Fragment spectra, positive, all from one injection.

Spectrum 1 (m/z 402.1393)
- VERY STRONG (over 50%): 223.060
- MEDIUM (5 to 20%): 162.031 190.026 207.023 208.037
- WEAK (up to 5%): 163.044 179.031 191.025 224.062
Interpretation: [M+NH4]+ of C17H20O10: COc1cc2ccc(=O)oc2c(OC2OC(CO)C(O)C(O)C2O)c1OC, or an isomer much like it. RT 110 s.
Ranked candidates for C17H20O10 [M+NH4]+: Calycanthoside, COc1cc2ccc(=O)oc2c(OC)c1OC1OC(CO)C(O)C(O)C1O: 30%; COc1cc2ccc(=O)oc2c(OC2OC(CO)C(O)C(O)C2O)c1OC: 11%; not listed: 59%

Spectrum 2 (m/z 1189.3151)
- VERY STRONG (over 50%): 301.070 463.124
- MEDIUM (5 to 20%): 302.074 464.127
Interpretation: Main product ions: 463.124 C22H23O11+, 301.070 C16H13O6+. The ion is C54H61O30+. RT 122 s.

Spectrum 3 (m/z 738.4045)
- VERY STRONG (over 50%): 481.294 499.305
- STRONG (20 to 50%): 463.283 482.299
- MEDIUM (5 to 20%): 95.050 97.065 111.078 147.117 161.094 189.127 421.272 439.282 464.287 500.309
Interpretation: The ion is C38H60NO13+. Class: Steroids and steroid derivatives. RT 169 s.

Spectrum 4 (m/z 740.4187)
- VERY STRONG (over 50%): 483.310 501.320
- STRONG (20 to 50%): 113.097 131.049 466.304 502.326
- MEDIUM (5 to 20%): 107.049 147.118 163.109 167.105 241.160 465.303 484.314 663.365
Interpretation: The ion is C38H62NO13+. RT 172 s.

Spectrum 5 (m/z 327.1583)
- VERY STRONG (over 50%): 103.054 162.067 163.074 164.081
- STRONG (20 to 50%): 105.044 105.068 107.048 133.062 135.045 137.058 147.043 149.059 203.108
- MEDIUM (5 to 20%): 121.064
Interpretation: The ion is C20H23O4+. RT 198 s.

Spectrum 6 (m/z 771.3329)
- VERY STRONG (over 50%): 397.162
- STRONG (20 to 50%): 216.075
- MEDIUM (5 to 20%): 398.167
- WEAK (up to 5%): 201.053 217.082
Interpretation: The ion is C42H52NaO12+. RT 204 s.

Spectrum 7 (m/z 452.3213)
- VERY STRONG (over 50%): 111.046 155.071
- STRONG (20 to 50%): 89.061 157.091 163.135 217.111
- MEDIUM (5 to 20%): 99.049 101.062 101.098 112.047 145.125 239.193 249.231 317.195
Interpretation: The ion is C22H46NO8+. RT 235 s.

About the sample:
Acquired on: Maxis II HD Bruker q-TOF
Run type: standard
Material: 4-[1-hydroxy-2-[2-methoxy-4-[(E)-prop-1-enyl]phenoxy]propyl]-2-methoxyphenol
Dataset: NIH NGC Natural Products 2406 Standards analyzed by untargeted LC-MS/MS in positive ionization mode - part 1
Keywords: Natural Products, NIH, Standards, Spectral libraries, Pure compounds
